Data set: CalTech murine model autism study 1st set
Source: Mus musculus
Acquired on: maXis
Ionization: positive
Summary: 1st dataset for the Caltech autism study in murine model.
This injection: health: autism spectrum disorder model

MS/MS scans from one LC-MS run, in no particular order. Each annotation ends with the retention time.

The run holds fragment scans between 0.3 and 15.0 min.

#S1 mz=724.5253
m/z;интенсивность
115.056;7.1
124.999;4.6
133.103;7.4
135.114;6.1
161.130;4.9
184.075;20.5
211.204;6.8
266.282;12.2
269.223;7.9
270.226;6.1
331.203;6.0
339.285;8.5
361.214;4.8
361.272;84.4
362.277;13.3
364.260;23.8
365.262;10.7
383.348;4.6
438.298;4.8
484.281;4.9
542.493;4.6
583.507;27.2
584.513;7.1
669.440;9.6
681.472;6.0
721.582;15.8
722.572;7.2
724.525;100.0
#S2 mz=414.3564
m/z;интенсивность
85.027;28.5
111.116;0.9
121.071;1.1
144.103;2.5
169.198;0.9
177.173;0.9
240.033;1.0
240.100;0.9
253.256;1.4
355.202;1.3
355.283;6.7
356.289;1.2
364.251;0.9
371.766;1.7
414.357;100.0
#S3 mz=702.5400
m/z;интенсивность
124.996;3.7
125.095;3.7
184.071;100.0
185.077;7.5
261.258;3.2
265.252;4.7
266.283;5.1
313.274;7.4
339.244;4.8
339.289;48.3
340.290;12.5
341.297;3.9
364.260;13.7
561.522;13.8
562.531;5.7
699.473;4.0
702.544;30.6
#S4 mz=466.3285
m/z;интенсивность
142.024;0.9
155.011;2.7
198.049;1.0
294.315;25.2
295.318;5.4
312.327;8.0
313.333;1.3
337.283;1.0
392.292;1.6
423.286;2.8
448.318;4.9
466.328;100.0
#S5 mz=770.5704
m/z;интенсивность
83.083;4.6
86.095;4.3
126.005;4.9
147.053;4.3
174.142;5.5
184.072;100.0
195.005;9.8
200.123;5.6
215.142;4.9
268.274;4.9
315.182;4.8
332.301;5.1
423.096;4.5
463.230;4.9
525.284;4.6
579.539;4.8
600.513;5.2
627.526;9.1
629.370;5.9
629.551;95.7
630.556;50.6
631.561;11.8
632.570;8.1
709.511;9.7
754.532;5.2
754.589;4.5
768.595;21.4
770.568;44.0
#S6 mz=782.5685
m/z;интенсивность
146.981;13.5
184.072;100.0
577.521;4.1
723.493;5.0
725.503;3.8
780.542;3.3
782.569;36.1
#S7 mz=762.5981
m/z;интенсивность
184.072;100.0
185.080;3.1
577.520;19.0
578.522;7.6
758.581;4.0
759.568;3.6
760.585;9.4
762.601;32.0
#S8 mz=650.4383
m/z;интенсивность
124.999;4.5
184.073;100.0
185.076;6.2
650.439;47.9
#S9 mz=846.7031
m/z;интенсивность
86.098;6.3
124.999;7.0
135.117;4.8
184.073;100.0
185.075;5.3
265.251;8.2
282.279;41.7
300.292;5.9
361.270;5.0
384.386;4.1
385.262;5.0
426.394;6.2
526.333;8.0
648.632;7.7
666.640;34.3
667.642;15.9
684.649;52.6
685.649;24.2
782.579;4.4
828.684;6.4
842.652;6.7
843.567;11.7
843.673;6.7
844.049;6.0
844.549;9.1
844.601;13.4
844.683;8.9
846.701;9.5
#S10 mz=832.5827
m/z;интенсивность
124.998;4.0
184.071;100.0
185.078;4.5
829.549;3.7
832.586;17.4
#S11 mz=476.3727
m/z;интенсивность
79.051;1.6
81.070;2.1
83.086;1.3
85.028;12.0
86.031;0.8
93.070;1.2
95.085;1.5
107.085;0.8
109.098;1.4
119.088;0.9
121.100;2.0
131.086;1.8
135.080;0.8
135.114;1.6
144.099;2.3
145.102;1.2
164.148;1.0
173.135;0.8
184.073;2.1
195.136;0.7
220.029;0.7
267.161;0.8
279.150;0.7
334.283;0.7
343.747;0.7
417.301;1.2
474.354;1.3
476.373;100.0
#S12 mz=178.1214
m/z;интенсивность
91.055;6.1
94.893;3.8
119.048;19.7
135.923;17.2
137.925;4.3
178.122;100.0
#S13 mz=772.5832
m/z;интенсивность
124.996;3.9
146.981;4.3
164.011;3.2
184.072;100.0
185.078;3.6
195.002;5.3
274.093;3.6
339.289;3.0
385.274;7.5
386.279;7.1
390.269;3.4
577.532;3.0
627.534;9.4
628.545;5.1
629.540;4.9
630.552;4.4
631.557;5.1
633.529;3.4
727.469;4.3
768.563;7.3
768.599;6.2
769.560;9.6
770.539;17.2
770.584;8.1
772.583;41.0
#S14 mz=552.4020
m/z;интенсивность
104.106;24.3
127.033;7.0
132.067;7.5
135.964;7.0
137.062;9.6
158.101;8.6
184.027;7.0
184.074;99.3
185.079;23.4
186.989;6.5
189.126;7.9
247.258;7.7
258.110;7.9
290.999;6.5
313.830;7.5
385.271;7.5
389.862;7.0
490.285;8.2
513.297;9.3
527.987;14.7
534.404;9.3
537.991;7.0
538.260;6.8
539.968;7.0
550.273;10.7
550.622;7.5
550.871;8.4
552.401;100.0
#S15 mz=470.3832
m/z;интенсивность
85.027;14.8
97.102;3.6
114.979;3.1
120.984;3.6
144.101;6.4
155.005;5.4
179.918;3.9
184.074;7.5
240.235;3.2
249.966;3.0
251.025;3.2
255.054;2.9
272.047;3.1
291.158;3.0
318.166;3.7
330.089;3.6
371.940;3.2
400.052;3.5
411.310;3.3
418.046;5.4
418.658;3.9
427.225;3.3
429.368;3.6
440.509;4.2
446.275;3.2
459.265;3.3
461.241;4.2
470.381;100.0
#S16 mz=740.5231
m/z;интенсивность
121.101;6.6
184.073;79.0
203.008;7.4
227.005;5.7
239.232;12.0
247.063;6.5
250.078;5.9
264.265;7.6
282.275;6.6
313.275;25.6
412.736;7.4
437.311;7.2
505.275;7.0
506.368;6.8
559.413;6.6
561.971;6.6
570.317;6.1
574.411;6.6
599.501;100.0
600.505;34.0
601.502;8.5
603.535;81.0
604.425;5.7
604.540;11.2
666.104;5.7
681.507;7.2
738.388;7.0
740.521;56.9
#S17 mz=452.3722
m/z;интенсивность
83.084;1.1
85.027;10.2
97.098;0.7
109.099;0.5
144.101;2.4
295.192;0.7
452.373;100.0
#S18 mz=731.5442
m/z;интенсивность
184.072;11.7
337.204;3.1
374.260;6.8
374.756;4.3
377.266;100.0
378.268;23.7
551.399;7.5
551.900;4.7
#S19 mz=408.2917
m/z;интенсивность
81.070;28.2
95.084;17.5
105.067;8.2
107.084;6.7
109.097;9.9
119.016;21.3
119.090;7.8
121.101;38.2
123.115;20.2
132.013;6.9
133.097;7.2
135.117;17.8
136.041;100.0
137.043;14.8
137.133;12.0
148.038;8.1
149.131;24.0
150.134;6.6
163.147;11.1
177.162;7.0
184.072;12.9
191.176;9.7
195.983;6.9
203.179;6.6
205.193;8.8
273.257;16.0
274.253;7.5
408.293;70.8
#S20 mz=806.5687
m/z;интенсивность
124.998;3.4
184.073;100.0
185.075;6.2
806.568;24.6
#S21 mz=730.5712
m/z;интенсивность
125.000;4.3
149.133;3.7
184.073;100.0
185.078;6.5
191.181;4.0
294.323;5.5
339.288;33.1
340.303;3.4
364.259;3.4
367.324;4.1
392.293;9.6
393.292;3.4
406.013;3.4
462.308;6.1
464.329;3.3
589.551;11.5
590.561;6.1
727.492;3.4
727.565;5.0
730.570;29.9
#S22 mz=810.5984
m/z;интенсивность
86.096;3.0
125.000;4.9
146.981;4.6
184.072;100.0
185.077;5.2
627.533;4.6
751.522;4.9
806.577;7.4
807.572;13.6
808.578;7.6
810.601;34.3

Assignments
S1 (724.5253): The ion is C41H75NO7P+. Likely class: Glycerophospholipids. Estimated probability 0.98. tR 11.7 min.
Peaks:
- 124.999: C2H6O4P+
- 161.130: C12H17+
- 184.075: C12H10NO+
- 211.204: C14H27O+
- 266.282: C18H36N+
- 269.223: C20H29+
- 339.285: C21H39O3+
- 361.272: C23H37O3+
- 383.348: C24H47O3+
- 438.298: C21H45NO6P+
- 484.281: C25H43NO6P+
- 542.493: C36H64NO2+
- 583.507: C39H67O3+
- 724.525: precursor
S2 (414.3564): Fragments are those of a acylcarnitine. Mass fits CAR 17:0, C24H47NO4, as [M+H]+. tR 9.2 min.
Peaks:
- 85.027: C4H5O2+
- 355.283: C21H39O4+ (loss of C3H9N)
- 414.357: precursor
S3 (702.5400): The ion is C39H77NO7P+. Likely class: Glycerophospholipids. tR 11.8 min.
Peaks:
- 184.071: C5H15NO4P+
- 265.252: C18H33O+
- 266.283: C18H36N+
- 313.274: C19H37O3+
- 339.289: C21H39O3+
- 561.522: C37H69O3+
- 562.531: C33H73NO3P+
- 702.544: precursor
S4 (466.3285): Ion C23H49NO6P+, likely [M+H]+ of C23H48NO6P; structure open. Estimated probability 0.96. tR 9.4 min.
Peaks:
- 294.315: C20H40N+
- 312.327: C20H42NO+
- 392.292: C20H43NO4P+ (loss of C3H6O2)
- 423.286: C21H44O6P+ (loss of C2H5N)
- 448.318: C23H47NO5P+ (loss of H2O)
- 466.328: precursor
Candidates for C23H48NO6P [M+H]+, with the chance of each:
- 0.09 CCCCCCCCC=CCCCCCCCCNCCOP(=O)(O)OCC(O)CO (in silico)
- 0.91 none of these
S5 (770.5704): The ion is C43H81NO8P+. Likely class: Glycerophospholipids. Estimated probability 0.98. tR 12.2 min.
Peaks:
- 86.095: C5H12N+
- 184.072: C5H15NO4P+
- 195.005: C5H8O6P+
- 215.142: C15H19O+
- 629.551: C41H73O4+
- 630.556: C37H77NO4P+
- 709.511: C41H74O7P+ (loss of C2H7NO)
- 754.532: C42H77NO8P+ (loss of CH4)
- 770.568: precursor
S6 (782.5685): [M+Na]+ of C42H82NO8P. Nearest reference: PC 34:1; the fit is partial. Class: phosphatidylcholine. tR 11.6 min.
Peaks:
- 146.981: C2H5NaO4P+
- 723.493: C39H73NaO8P+ (loss of C3H9N)
- 782.569: precursor
S7 (762.5981): Lipid: PC 34:0 (C42H84NO8P, [M+H]+). tR 10.3 min.
Peaks:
- 184.072: C5H15NO4P+
- 577.520: C37H69O4+
- 762.601: precursor
S8 (650.4383): The ion is C33H65NO9P+. Likely class: Glycerophospholipids. Estimated probability 1.00. tR 9.7 min.
Peaks:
- 124.999: C2H6O4P+
- 184.073: C5H15NO4P+
- 650.439: precursor
S9 (846.7031): Formula C48H95NO10 ([M+H]+), rings plus double bonds: 2. No structure assigned. tR 12.1 min.
Peaks:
- 135.117: C10H15+
- 265.251: C18H33O+
- 282.279: C18H36NO+
- 361.270: C23H37O3+
- 426.394: C26H52NO3+
- 666.640: C42H84NO4+
- 684.649: C42H86NO5+
- 828.684: C48H94NO9+ (loss of H2O)
- 846.701: precursor
S10 (832.5827): The ion is C46H84NNaO8P+. Likely class: Glycerophospholipids. Another ion of the same compound would help confirm this. Estimated probability 0.96. tR 11.5 min.
S11 (476.3727): Fragments are those of a acylcarnitine. Mass fits CAR 22:4, C29H49NO4, as [M+H]+. tR 9.1 min.
Peaks:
- 81.070: C6H9+
- 83.086: C6H11+
- 85.028: C4H5O2+
- 93.070: C7H9+
- 95.085: C7H11+
- 107.085: C8H11+
- 121.100: C9H13+
- 131.086: C10H11+
- 135.080: C9H11O+
- 145.102: C11H13+
- 184.073: C12H10NO+
- 195.136: C12H19O2+
- 417.301: C26H41O4+ (loss of C3H9N)
- 476.373: precursor
S12 (178.1214): The ion is C11H16NO+. Estimated probability 0.91. tR 10.7 min.
Peaks:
- 91.055: C7H7+ (loss of C4H9NO)
- 119.048: C8H7O+ (loss of C3H9N)
- 178.122: precursor
S13 (772.5832): The ion is C43H83NO8P+. Likely class: Glycerophospholipids. Estimated probability 0.96. tR 11.1 min.
Peaks:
- 184.072: C5H15NO4P+
- 385.274: C25H37O3+
- 627.534: C41H71O4+
- 630.552: C37H77NO4P+
- 772.583: precursor
S14 (552.4020): LPC 20:0, C28H58NO7P, [M+H]+; lysophosphatidylcholine by its class-specific fragments. Branching and the place of the chain on the backbone are not determined. tR 10.1 min.
Peaks:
- 104.106: C5H14NO+
- 189.126: C13H17O+
- 385.271: C18H42O6P+
- 552.401: precursor
S15 (470.3832): Level 3: CAR 20:1;O | C27H51NO5 | [M+H]+. tR 8.9 min.
Peaks:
- 85.027: C4H5O2+
- 144.101: C7H14NO2+
- 411.310: C24H43O5+ (loss of C3H9N)
- 470.381: precursor
S16 (740.5231): The ion is C41H75NO8P+. Likely class: Glycerophospholipids. tR 10.5 min.
Peaks:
- 121.101: C9H13+
- 203.008: C7H8O5P+
- 264.265: C18H34N+
- 570.317: C29H49NO8P+
- 599.501: C39H67O4+
- 603.535: C39H71O4+
- 604.425: C32H63NO7P+
- 740.521: precursor
S17 (452.3722): The ion is C27H50NO4+. Likely class: Fatty Acyls. tR 9.2 min.
Peaks:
- 83.084: C6H11+
- 85.027: C4H5O2+
- 109.099: C8H13+
- 144.101: C7H14NO2+
- 452.373: precursor
S18 (731.5442): The ion is C42H76NaO8+. tR 9.9 min.
S19 (408.2917): Ion C24H42NO2S+, likely [M+H]+ of C24H41NO2S; structure open. tR 8.9 min.
Peaks:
- 81.070: C6H9+
- 95.084: C7H11+
- 107.084: C8H11+
- 119.016: C4H7O2S+
- 119.090: C6H15S+
- 121.101: C9H13+
- 123.115: C9H15+
- 135.117: C10H15+
- 136.041: C4H10NO2S+
- 148.038: C8H6NO2+
- 149.131: C11H17+
- 163.147: C12H19+
- 177.162: C13H21+
- 203.179: C15H23+
- 205.193: C15H25+
- 273.257: C20H33+
- 408.293: precursor
Candidates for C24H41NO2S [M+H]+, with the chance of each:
- 0.33 COC(=O)C(N)CSCC=C(C)CCC=C(C)CCC=C(C)CCC=C(C)C
- 0.05 COC(=O)C(CS)NCC=C(C)CCC=C(C)CCC=C(C)CCC=C(C)C
- 0.03 COC(=O)C(N)CSC(C=C(C)CCC=C(C)C)CC=C(C)CCC=C(C)C
- 0.59 none of these
S20 (806.5687): Ion C46H81NO8P+, likely [M+H]+ of C46H80NO8P; structure open. tR 11.1 min.
Peaks:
- 184.073: C5H15NO4P+
- 806.568: precursor
S21 (730.5712): The ion is C41H81NO7P+. Likely class: Glycerophospholipids. tR 11.3 min.
Peaks:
- 125.000: C2H6O4P+
- 184.073: C5H15NO4P+
- 339.288: C21H39O3+
- 589.551: C39H73O3+
- 590.561: C35H77NO3P+
- 730.570: precursor
S22 (810.5984): Ion C46H85NO8P+, likely [M+H]+ of C46H84NO8P; structure open. tR 11.5 min.
Peaks:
- 125.000: C2H6O4P+
- 184.072: C5H15NO4P+
- 627.533: C41H71O4+
- 751.522: C43H76O8P+ (loss of C3H9N)
- 810.601: precursor
